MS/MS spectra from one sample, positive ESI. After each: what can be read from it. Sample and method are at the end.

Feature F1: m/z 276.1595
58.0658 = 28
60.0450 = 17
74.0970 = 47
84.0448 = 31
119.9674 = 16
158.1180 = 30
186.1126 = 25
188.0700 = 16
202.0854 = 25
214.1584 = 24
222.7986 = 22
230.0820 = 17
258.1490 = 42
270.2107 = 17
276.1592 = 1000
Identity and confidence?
Ion formula C16H22NO3+; adduct and structure open. Estimated probability 0.96. RT = 1.5 min.
Ranked candidates for C16H21NO3 [M+H]+: Annotine, CC12CC34C5CCCN3CC=CC4(O)C1CC5OC2=O (12%); COc1cccc2c(=O)c(CC(O)C(C)C)cn(C)c12 (4%); 1-butyl-6-oxo-2-phenylpiperidine-3-carboxylic acid, CCCCN1C(=O)CCC(C(=O)O)C1c1ccccc1 (3%); not listed (81%)

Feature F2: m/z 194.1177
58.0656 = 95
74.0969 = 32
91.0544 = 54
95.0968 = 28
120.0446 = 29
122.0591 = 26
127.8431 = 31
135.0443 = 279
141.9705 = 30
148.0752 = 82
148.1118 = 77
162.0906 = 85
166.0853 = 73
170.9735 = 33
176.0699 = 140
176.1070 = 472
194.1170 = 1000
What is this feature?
Ion formula C11H16NO2+; adduct and structure open. Estimated probability 1.00. RT = 1.5 min

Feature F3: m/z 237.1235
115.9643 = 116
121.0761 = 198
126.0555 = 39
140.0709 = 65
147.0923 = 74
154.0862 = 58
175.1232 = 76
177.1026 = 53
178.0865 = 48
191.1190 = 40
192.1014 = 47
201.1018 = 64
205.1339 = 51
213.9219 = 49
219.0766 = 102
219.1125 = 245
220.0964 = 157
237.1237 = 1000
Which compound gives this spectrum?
Ion formula C12H17N2O3+; adduct and structure open. Estimated probability 0.99. RT = 1.5 min

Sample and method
Source given for the study: environmental samples
Acquired on: Q Exactive
Study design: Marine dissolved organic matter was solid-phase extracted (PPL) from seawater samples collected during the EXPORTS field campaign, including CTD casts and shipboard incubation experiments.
Method: LC-MS/MS positive mode, Q Exactive
Material: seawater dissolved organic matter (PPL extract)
Setting: CTD cast seawater
Project: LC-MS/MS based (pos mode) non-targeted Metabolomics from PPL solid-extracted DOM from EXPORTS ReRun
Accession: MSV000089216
